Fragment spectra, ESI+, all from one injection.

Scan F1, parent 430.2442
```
(81.0702, 8) "C6H9+";
(84.0810, 7) "C5H10N+";
(99.0442, 7) "C5H7O2+";
(102.0915, 8) "C5H12NO+";
(115.0392, 12) "C5H7O3+";
(123.1170, 24) "C9H15+";
(159.0655, 28) "C7H11O4+";
(176.0920, 4) "C7H14NO4+";
(216.1236, 100) "C10H18NO4+";
(242.1391, 4) "C12H20NO4+";
(430.2445, 30) "precursor"
```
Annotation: The ion is C21H36NO8+. Likely class: Carboxylic acids and derivatives. Retention 297 s.

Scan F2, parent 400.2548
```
(87.0442, 13) "C4H7O2+";
(89.0599, 61) "C4H9O2+";
(101.0599, 100) "C5H9O2+";
(113.0598, 35) "C6H9O2+";
(117.0548, 7) "C5H9O3+";
(131.0705, 4);
(133.0861, 40) "C6H13O3+";
(145.0863, 2);
(175.0967, 2);
(177.1124, 19) "C8H17O4+";
(283.1744, 3);
(287.1270, 2);
(319.1169, 3);
(319.1537, 3);
(337.1276, 3);
(347.1490, 3);
(351.1097, 2);
(351.2019, 12) "C16H31O8+";
(365.1218, 4);
(365.1594, 4);
(383.1277, 3);
(383.2272, 5) "C17H35O9+"
```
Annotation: Ion C17H38NO9+, likely [M+NH4]+ of C17H34O9; structure open. Retention 297 s.

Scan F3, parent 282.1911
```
(89.0599, 37) "C4H9O2+";
(115.0755, 100) "C6H11O2+";
(127.0755, 18) "C7H11O2+";
(133.0861, 47) "C6H13O3+";
(233.1387, 44) "C11H21O5+";
(239.1056, 5);
(240.1134, 2);
(265.1652, 4)
```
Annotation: Ion C12H28NO6+, likely [M+NH4]+ of C12H24O6; structure open. Retention 298 s.

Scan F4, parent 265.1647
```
(83.0494, 4);
(89.0599, 51) "C4H9O2+";
(99.0442, 2);
(101.0600, 2);
(115.0756, 100) "C6H11O2+";
(127.0756, 24) "C7H11O2+";
(133.0861, 43) "C6H13O3+";
(154.0197, 5);
(186.0459, 6);
(233.1389, 17) "C11H21O5+"
```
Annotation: The ion is C12H25O6+. Retention 298 s.

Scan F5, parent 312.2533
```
(109.0650, 2);
(109.1014, 3);
(117.0547, 10) "C5H9O3+";
(138.1278, 4) "C9H16N+";
(142.1233, 2);
(168.1385, 19) "C10H18NO+";
(186.1492, 100) "C10H20NO2+";
(214.0381, 13);
(231.1380, 2);
(234.1119, 3);
(249.1120, 3);
(252.1234, 3);
(276.2324, 49) "C18H30NO+";
(277.1097, 3);
(277.1407, 3);
(280.1151, 3);
(294.1362, 3);
(294.2427, 43) "C18H32NO2+";
(295.1145, 5);
(295.1508, 3);
(312.2500, 21)
```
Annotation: Ion C18H34NO3+, likely [M+H]+ of C18H33NO3; structure open. Retention 301 s.

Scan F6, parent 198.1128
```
(110.0603, 3);
(124.0759, 100) "C7H10NO+";
(138.0915, 20) "C8H12NO+";
(166.0865, 14) "C9H12NO2+";
(170.1178, 2);
(198.1126, 48) "precursor"
```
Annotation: Ion C10H16NO3+, likely [M+H]+ of C10H15NO3; structure open. Retention 302 s.

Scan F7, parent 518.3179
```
(87.0443, 74) "C4H7O2+";
(89.0599, 47) "C4H9O2+";
(99.0442, 100) "C5H7O2+";
(117.0547, 14) "C5H9O3+";
(131.0704, 40) "C6H11O3+";
(133.0861, 32) "C6H13O3+";
(161.0811, 6) "C7H13O4+";
(175.0967, 11) "C8H15O4+";
(177.1124, 8) "C8H17O4+";
(205.1074, 2);
(219.1229, 2);
(501.2913, 4)
```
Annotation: Ion C22H48NO12+, likely [M+NH4]+ of C22H44O12; structure open. Likely class: Carboxylic acids and derivatives. Retention 303 s.
Ranked candidates for C22H44O12 [M+NH4]+: 47% COC(=O)CCOCCOCCOCCOCCOCCOCCOCCOCCOCCO; 4% COCCOCCOCCOCCOCCOCCOCCOCCOCCOCCC(=O)O; 49% none of these

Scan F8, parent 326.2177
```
(85.0286, 21) "C4H5O2+";
(87.0443, 10) "C4H7O2+";
(89.0599, 46) "C4H9O2+";
(99.0443, 11) "C5H7O2+";
(101.0600, 8) "C5H9O2+";
(101.0963, 5) "C6H13O+";
(107.0705, 16) "C4H11O3+";
(115.0756, 100) "C6H11O2+";
(117.0549, 45) "C5H9O3+";
(119.0860, 6) "C9H11+";
(129.0549, 11) "C6H9O3+";
(133.0861, 11) "C6H13O3+";
(141.0911, 6) "C8H13O2+";
(163.1332, 46) "C8H19O3+";
(177.1124, 17) "C8H17O4+";
(234.1128, 6);
(245.1183, 6);
(248.1287, 9);
(262.1067, 6);
(263.1281, 9);
(266.1387, 6);
(276.1240, 15);
(277.1656, 12) "C13H25O6+";
(291.1236, 14);
(294.0983, 9);
(294.1343, 13);
(308.1508, 12);
(309.1334, 20)
```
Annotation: Ion C14H32NO7+, likely [M+NH4]+ of C14H28O7; structure open. Retention 304 s.

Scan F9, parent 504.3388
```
(81.0702, 20) "C6H9+";
(83.0858, 5) "C6H11+";
(87.0443, 19) "C4H7O2+";
(89.0599, 100) "C4H9O2+";
(99.0806, 40) "C6H11O+";
(107.0705, 6) "C4H11O3+";
(117.0912, 9) "C6H13O2+";
(131.0703, 4);
(133.0862, 78) "C6H13O3+";
(143.1069, 33) "C8H15O2+";
(151.0969, 4) "C6H15O4+";
(161.1173, 3);
(177.1125, 18) "C8H17O4+";
(187.1332, 23) "C10H19O3+";
(195.1229, 5) "C8H19O5+";
(221.1387, 2);
(231.1596, 5) "C12H23O4+";
(239.1492, 7) "C10H23O6+";
(249.1699, 6) "C12H25O5+";
(293.1961, 4);
(337.2216, 3);
(381.2491, 3);
(399.2601, 3);
(447.3479, 3);
(487.3120, 24) "C22H47O11+"
```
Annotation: Ion C22H50NO11+, likely [M+NH4]+ of C22H46O11; structure open. Likely class: Organooxygen compounds. Retention 306 s.

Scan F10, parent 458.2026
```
(87.0443, 100) "C4H7O2+";
(89.0599, 42) "C4H9O2+";
(97.0649, 11) "C6H9O+";
(113.0599, 17) "C6H9O2+";
(131.0705, 20) "C6H11O3+";
(133.0862, 36) "C6H13O3+";
(175.0969, 18) "C8H15O4+";
(271.1310, 11);
(285.1125, 12);
(299.1277, 14) "C18H19O4+";
(303.1220, 10);
(317.1390, 15) "C18H21O5+";
(327.1232, 14) "C19H19O5+";
(331.1178, 11) "C18H19O6+";
(345.1342, 19) "C19H21O6+";
(351.2019, 14);
(359.1496, 14) "C20H23O6+";
(363.1060, 11);
(363.1453, 20) "C19H23O7+";
(373.1285, 16) "C20H21O7+";
(377.1193, 11);
(377.1630, 16);
(391.1429, 16);
(395.1711, 10) "C20H27O8+";
(405.1557, 24) "C21H25O8+";
(409.1552, 14);
(423.1705, 28);
(447.3463, 10)
```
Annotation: Ion C21H32NO10+, likely [M+NH4]+ of C21H28O10; structure open. Retention 312 s.

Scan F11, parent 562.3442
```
(87.0443, 90) "C4H7O2+";
(89.0599, 59) "C4H9O2+";
(99.0442, 100) "C5H7O2+";
(117.0547, 15) "C5H9O3+";
(117.0910, 2);
(131.0705, 49) "C6H11O3+";
(133.0861, 41) "C6H13O3+";
(161.0811, 6) "C7H13O4+";
(175.0968, 14) "C8H15O4+";
(177.1124, 10) "C8H17O4+";
(219.1229, 3);
(545.3165, 4)
```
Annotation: Ion C24H52NO13+, likely [M+NH4]+ of C24H48O13; structure open. Retention 313 s.
Ranked candidates for C24H48O13 [M+NH4]+: 47% COC(=O)CCOCCOCCOCCOCCOCCOCCOCCOCCOCCOCCO; 53% none of these

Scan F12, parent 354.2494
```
(89.0599, 78) "C4H9O2+";
(101.0601, 17) "C5H9O2+";
(115.0755, 100) "C6H11O2+";
(123.0443, 25) "C7H7O2+";
(127.0755, 68) "C7H11O2+";
(133.0862, 67) "C6H13O3+";
(155.0705, 34) "C8H11O3+";
(173.0813, 31) "C8H13O4+";
(177.1126, 41) "C8H17O4+";
(187.0970, 59) "C9H15O4+";
(262.1071, 19);
(273.1086, 14);
(273.1520, 15);
(276.1242, 30);
(277.1654, 78) "C13H25O6+";
(291.1226, 23);
(291.1586, 15);
(294.1353, 17);
(301.1439, 23);
(304.1188, 26);
(308.1513, 15);
(319.1178, 37);
(319.1544, 44);
(322.1293, 52);
(336.1462, 37);
(336.1823, 15);
(337.1285, 47);
(337.1667, 37)
```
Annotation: Ion C16H36NO7+, likely [M+NH4]+ of C16H32O7; structure open. Retention 316 s.

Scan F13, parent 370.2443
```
(87.0442, 7) "C4H7O2+";
(89.0599, 46) "C4H9O2+";
(99.0442, 22) "C5H7O2+";
(101.0599, 16) "C5H9O2+";
(115.0756, 100) "C6H11O2+";
(117.0548, 36) "C5H9O3+";
(133.0861, 60) "C6H13O3+";
(141.0915, 8) "C8H13O2+";
(177.1120, 8) "C8H17O4+";
(207.1591, 9) "C10H23O4+";
(229.1226, 9);
(257.1176, 8);
(261.1128, 7);
(271.1328, 8);
(275.1280, 10);
(289.1075, 7);
(289.1437, 16);
(303.1226, 8);
(307.1174, 10);
(307.1542, 14);
(317.1387, 16);
(321.1345, 7);
(321.1915, 9) "C15H29O7+";
(335.1122, 13);
(335.1494, 32);
(338.1248, 9);
(353.1229, 12);
(353.1604, 25)
```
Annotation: Ion C16H36NO8+, likely [M+NH4]+ of C16H32O8; structure open. Retention 318 s.

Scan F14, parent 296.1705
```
(101.0599, 100) "C5H9O2+";
(113.0599, 3);
(117.0548, 55) "C5H9O3+";
(129.0913, 5) "C7H13O2+";
(161.0812, 16) "C7H13O4+";
(247.1181, 2)
```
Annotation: The ion is C12H26NO7+. Retention 320 s.

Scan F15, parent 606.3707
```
(87.0443, 100) "C4H7O2+";
(89.0599, 69) "C4H9O2+";
(99.0442, 89) "C5H7O2+";
(117.0548, 14) "C5H9O3+";
(117.0912, 3);
(131.0705, 54) "C6H11O3+";
(133.0861, 45) "C6H13O3+";
(161.0812, 5) "C7H13O4+";
(175.0968, 16) "C8H15O4+";
(177.1124, 12) "C8H17O4+";
(219.1231, 3);
(589.3436, 3)
```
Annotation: Ion C26H56NO14+, likely [M+NH4]+ of C26H52O14; structure open. Likely class: Carboxylic acids and derivatives. Retention 322 s.
Ranked candidates for C26H52O14 [M+NH4]+: 23% CC(=O)OCCOCCOCCOCCOCCOCCOCCOCCOCCOCCOCCOCCO (in silico); 77% none of these

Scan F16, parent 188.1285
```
(83.0857, 2);
(84.0447, 3) "C4H6NO+";
(86.0967, 3) "C5H12N+";
(88.1124, 24) "C5H14N+";
(90.0551, 3) "C3H8NO2+";
(96.0444, 1);
(100.0396, 4) "C4H6NO2+";
(101.0237, 6) "C4H5O3+";
(111.0443, 2) "C6H7O2+";
(114.0552, 2) "C5H8NO2+";
(114.0915, 8) "C6H12NO+";
(118.0502, 8) "C4H8NO3+";
(119.0342, 12);
(126.0552, 2) "C6H8NO2+";
(128.0708, 9) "C6H10NO2+";
(128.0792, 1);
(128.1071, 2) "C7H14NO+";
(128.1436, 12);
(142.1593, 2);
(146.0813, 5) "C6H12NO3+";
(146.1178, 1);
(156.0656, 2);
(156.1024, 32) "C8H14NO2+";
(160.0759, 2);
(170.0817, 2);
(170.1544, 2);
(174.1129, 44) "C8H16NO3+";
(188.1286, 100) "precursor"
```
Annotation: Ion C9H18NO3+, likely [M+H]+ of C9H17NO3; structure open. Retention 323 s.
Ranked candidates for C9H17NO3 [M+H]+: 11% methyl 3-(3-methylbutylamino)-3-oxopropanoate, COC(=O)CC(=O)NCCC(C)C; 89% none of these

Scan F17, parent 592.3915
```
(81.0702, 12) "C6H9+";
(83.0858, 2);
(87.0443, 17) "C4H7O2+";
(89.0599, 100) "C4H9O2+";
(99.0806, 22) "C6H11O+";
(107.0705, 3);
(113.0963, 3);
(131.0705, 5) "C6H11O3+";
(133.0862, 90) "C6H13O3+";
(143.1069, 19) "C8H15O2+";
(151.0967, 5) "C6H15O4+";
(177.1125, 21) "C8H17O4+";
(187.1332, 10) "C10H19O3+";
(195.1231, 6) "C8H19O5+";
(221.1388, 2);
(231.1596, 10) "C12H23O4+";
(239.1493, 5) "C10H23O6+";
(275.1855, 3);
(293.1960, 2);
(337.2221, 3);
(381.2487, 3);
(447.3481, 2);
(575.3647, 12) "C26H55O13+"
```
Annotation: Ion C26H58NO13+, likely [M+NH4]+ of C26H54O13; structure open. Likely class: Organooxygen compounds. Retention 325 s.

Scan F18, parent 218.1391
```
(95.0857, 8) "C7H11+";
(123.0806, 22) "C8H11O+";
(141.0912, 4);
(151.0756, 100) "C9H11O2+";
(155.1068, 25) "C9H15O2+";
(169.0862, 11) "C9H13O3+";
(183.1019, 16) "C10H15O3+";
(186.0553, 2);
(187.0967, 10) "C9H15O4+";
(201.1124, 22) "C10H17O4+"
```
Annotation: The ion is C10H20NO4+. Retention 325 s.

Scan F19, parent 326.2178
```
(83.0494, 3);
(87.0443, 3);
(89.0599, 7) "C4H9O2+";
(101.0600, 5) "C5H9O2+";
(115.0756, 8) "C6H11O2+";
(117.0913, 35) "C6H13O2+";
(127.0756, 100) "C7H11O2+";
(133.0862, 3);
(145.0862, 8) "C7H13O3+";
(159.1019, 3);
(175.1333, 11) "C9H19O3+";
(189.1125, 7);
(233.1750, 2);
(277.1651, 8) "C13H25O6+";
(291.1220, 2);
(309.1364, 3);
(309.1897, 6);
(309.2264, 14)
```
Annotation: Ion C14H32NO7+, likely [M+NH4]+ of C14H28O7; structure open. Retention 327 s.

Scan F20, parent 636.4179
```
(81.0702, 12) "C6H9+";
(83.0857, 2);
(87.0443, 20) "C4H7O2+";
(89.0599, 100) "C4H9O2+";
(99.0806, 28) "C6H11O+";
(107.0705, 4);
(113.0962, 4);
(131.0705, 5) "C6H11O3+";
(133.0861, 76) "C6H13O3+";
(143.1069, 13) "C8H15O2+";
(175.0968, 3);
(177.1124, 20) "C8H17O4+";
(187.1332, 12) "C10H19O3+";
(221.1387, 4);
(231.1596, 3);
(239.1493, 5) "C10H23O6+";
(283.1749, 5) "C12H27O7+";
(327.2029, 3);
(447.3479, 3);
(619.3909, 13) "C28H59O14+"
```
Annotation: Ion C28H62NO14+, likely [M+NH4]+ of C28H58O14; structure open. Retention 330 s.

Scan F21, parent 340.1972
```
(85.0286, 4) "C4H5O2+";
(87.0442, 4);
(89.0598, 6) "C4H9O2+";
(101.0599, 84) "C5H9O2+";
(113.0598, 7) "C6H9O2+";
(117.0548, 100) "C5H9O3+";
(129.0912, 20) "C7H13O2+";
(133.0860, 2);
(161.0812, 9) "C7H13O4+";
(163.1331, 5) "C8H19O3+";
(259.1331, 2);
(277.1432, 2);
(280.1183, 2);
(305.1379, 4);
(308.1125, 3);
(323.1489, 5)
```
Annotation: Ion C14H30NO8+, likely [M+NH4]+ of C14H26O8; structure open. Retention 336 s.
Ranked candidates for C14H26O8 [M+NH4]+: 13% COC(=O)COCCOCCOCCOCCOCC(C)=O (in silico); 3% COC(=O)CCOCCOCCOCCOCCC(=O)OC; 3% O=CCCOCCOCCOCCOCCOCCC(=O)O; 81% none of these

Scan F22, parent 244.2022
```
(152.1436, 37) "C10H18N+";
(170.1541, 100) "C10H20NO+";
(212.1761, 23) "C11H22N3O+";
(244.2025, 13) "precursor"
```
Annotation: The ion is C12H26N3O2+. Retention 336 s.

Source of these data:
Source given for the study: environmental samples
Acquired on: Q Exactive
Extract: solid-phase extraction (PPL)
Setting: coral reef, Moorea
Material: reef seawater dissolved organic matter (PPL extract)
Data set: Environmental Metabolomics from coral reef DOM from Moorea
